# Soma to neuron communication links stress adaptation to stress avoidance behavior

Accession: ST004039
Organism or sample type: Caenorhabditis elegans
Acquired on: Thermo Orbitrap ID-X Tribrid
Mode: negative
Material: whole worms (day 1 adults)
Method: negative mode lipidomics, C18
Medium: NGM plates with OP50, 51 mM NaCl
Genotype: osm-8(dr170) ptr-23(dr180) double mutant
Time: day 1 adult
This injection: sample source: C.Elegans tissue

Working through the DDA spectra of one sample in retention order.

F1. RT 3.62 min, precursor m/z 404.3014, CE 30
vs (50-100%): [59.0138 [C2H3O2-]	282.2439 [C17H32NO2-]]
s (20-50%): [86.0245 [C3H4NO2-]	312.2539 [C18H34NO3- loss of C3H8O3]]
m (5-20%): [268.2661]
w (0-5%): [199.8917	281.0208]
What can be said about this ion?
Composition C21H42NO6-; not identified further. This ion alone may not settle the call. (p = 0.98)

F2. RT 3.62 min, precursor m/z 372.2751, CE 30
vs (50-100%): [59.0137 [C2H3O2-]]
s (20-50%): [282.2456	354.0377]
m (5-20%): [132.8613]
Best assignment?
Composition C20H38NO5-; not identified further. (p = 0.93)

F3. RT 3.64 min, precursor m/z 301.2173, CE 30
vs (50-100%): [301.2173 [precursor]]
s (20-50%): [257.2275 [C19H29- loss of CO2]]
m (5-20%): [59.0138 [C2H3O2-]	203.1802 [C15H23- loss of C5H6O2]]
w (0-5%): [135.1178 [C10H15-]	151.1494	177.0915	223.1705	229.1969	283.2064]
What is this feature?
Tentative: FA 20:5 (C20H30O2, [M-H]-).

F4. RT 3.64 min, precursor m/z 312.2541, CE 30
vs (50-100%): [282.2439 [C17H32NO2- loss of CH2O]]
s (20-50%): [86.0246 [C3H4NO2-]]
m (5-20%): [59.0138 [C2H3O2-]	91.0221	266.2523]
w (0-5%): [119.1561]
Identity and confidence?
Composition C18H34NO3-; not identified further. (p = 0.90)

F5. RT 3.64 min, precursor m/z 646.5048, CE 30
vs (50-100%): [301.2173 [C20H29O2-]]
s (20-50%): [257.2279 [C19H29-]]
m (5-20%): [269.2488 [C17H33O2-]	281.2487 [C18H33O2-]	302.2215]
w (0-5%): [157.0863	203.1819	301.1802	628.1166	629.1079]
What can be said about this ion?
Formula only (level 4): ion C39H68NO6-; adduct uncertain.

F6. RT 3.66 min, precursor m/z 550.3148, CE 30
vs (50-100%): [101.0243 [C4H5O3-]	295.2653]
s (20-50%): [61.9885	62.9385	269.2480 [C17H33O2-]]
Which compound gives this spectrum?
Composition C26H49NO9P-; not identified further. This ion alone may not settle the call. (p = 0.93)

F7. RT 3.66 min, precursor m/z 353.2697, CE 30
vs (50-100%): [353.2685 [precursor]]
s (20-50%): [59.0140 [C2H3O2-]	159.8691	205.2434	309.2807 [C20H37O2- loss of CO2]]
Which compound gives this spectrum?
Composition C21H37O4-; not identified further. (p = 0.93)

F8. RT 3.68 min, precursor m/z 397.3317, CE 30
vs (50-100%): [397.3337 [precursor]]
m (5-20%): [59.0137 [C2H3O2-]	69.0323	73.0299 [C3H5O2-]	266.0654	301.2213	379.3207 [C24H43O3- loss of H2O]]
Identity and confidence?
Composition C24H45O4-; not identified further. (p = 0.94)

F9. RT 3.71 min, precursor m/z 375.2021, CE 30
vs (50-100%): [59.0138 [C2H3O2-]]
m (5-20%): [87.0085 [C3H3O3-]	120.9434	143.0720 [C7H11O3-]	158.8681]
What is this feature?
Composition C18H31O8-; not identified further. (p = 0.98)

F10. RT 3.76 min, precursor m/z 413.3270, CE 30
vs (50-100%): [59.0138 [C2H3O2-]]
m (5-20%): [63.8887	379.3228	395.3160 [C24H43O4- loss of H2O]]
Best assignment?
Composition C24H45O5-; not identified further. (p = 0.99)

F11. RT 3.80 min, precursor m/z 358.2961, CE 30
vs (50-100%): [59.0138 [C2H3O2-]]
s (20-50%): [277.2177 [C18H29O2- loss of C2H11NO2]]
w (0-5%): [131.9767	164.0507	298.2760 [C18H36NO2- loss of C2H4O2]]
What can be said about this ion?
Composition C20H40NO4-; not identified further. (p = 0.98)

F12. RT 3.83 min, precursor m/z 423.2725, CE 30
vs (50-100%): [59.0140 [C2H3O2-]	281.2491 [C18H33O2-]]
s (20-50%): [57.9833	112.8412	341.2700 [C20H37O4- loss of C2H3NaO2]]
What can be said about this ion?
Composition C22H40NaO6-; not identified further. This ion alone may not settle the call. (p = 0.97)

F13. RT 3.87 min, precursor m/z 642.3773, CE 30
vs (50-100%): [83.0502 [C5H7O-]	137.0972 [C9H13O-]	181.0872 [C10H13O3-]	281.2491 [C18H33O2-]]
s (20-50%): [353.0368	533.7905]
What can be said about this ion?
C33H57NO9P- fits the precursor and fragments; [M-H]- of C33H58NO9P. Structure not assigned.

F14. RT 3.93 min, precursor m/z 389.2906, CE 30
vs (50-100%): [59.0139 [C2H3O2-]]
m (5-20%): [83.1074	85.0301 [C4H5O2-]	87.0094 [C3H3O3-]]
w (0-5%): [73.0950	97.0656 [C6H9O-]]
What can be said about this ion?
Composition C21H41O6-; not identified further. (p = 0.94)

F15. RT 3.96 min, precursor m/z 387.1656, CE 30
vs (50-100%): [59.0139 [C2H3O2-]]
s (20-50%): [87.0086 [C3H3O3-]	143.0715 [C7H11O3-]	148.1831	305.2393]
What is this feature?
Composition C18H27O9-; not identified further. (p = 0.91)

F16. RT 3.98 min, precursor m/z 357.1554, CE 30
vs (50-100%): [59.0139 [C2H3O2-]]
s (20-50%): [57.0346 [C3H5O-]	87.0089 [C3H3O3-]	97.0663 [C6H9O-]	113.0612 [C6H9O2-]	127.0905	142.8181	143.0713 [C7H11O3-]	289.8594	338.2960]
Which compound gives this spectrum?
Composition C17H25O8-; not identified further. (p = 0.96)

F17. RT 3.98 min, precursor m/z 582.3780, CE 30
vs (50-100%): [283.2644 [C18H35O2-]	508.3411 [C25H51NO7P- loss of C3H6O2]]
m (5-20%): [224.0697 [C7H15NO5P-]	509.3452]
w (0-5%): [283.2241	284.2657	290.3558	293.0697	442.7261	484.5838]
What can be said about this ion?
LPC 18:0, C26H54NO7P, [M+CH3COO]- (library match). Branching and the place of the chain on the backbone are not determined.

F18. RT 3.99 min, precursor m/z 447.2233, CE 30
vs (50-100%): [59.0139 [C2H3O2-]]
s (20-50%): [57.0347 [C3H5O-]	73.0299 [C3H5O2-]	87.0086 [C3H3O3-]	97.0660 [C6H9O-]]
Which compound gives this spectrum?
Composition C21H35O10-; not identified further. (p = 0.99)

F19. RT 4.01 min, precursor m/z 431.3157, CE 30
vs (50-100%): [121.0659 [C8H9O-]]
s (20-50%): [59.0138 [C2H3O2-]]
m (5-20%): [87.0088 [C3H3O3-]	97.0655 [C6H9O-]	101.0615 [C5H9O2-]	139.0765 [C8H11O2-]	255.2352	395.2963 [C27H39O2- loss of 2 H2O]	413.3113	431.3169 [precursor]]
What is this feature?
C27H43O4-; most likely C27H44O4 as [M-H]-. No structure assigned. (p = 0.95).
Ranked candidates for C27H44O4 [M-H]-: CC(C)CC=CC(C)C1CCC2C3CC(O)C4(O)CC(O)CC(=O)C4(C)C3CCC12C (10%); C=C1C(=CC=C2CCCC3(C)C2CCC3C(C)CCC(O)C(C)C)CC(O)(O)CC1O (7%); C=C1C(=CC=C2CC(O)CC3(C)C2CCC3C(C)CCCC(C)(C)O)CC(O)CC1O (5%); not listed (78%)

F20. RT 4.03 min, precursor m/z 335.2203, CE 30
vs (50-100%): [253.2174 [C16H29O2- loss of C2H3NaO2]]
m (5-20%): [59.0138 [C2H3O2-]	107.9659	198.9260	292.7539	329.1005	335.2195 [precursor]]
What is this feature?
Composition C18H32NaO4-; not identified further. This ion alone may not settle the call. (p = 0.93)
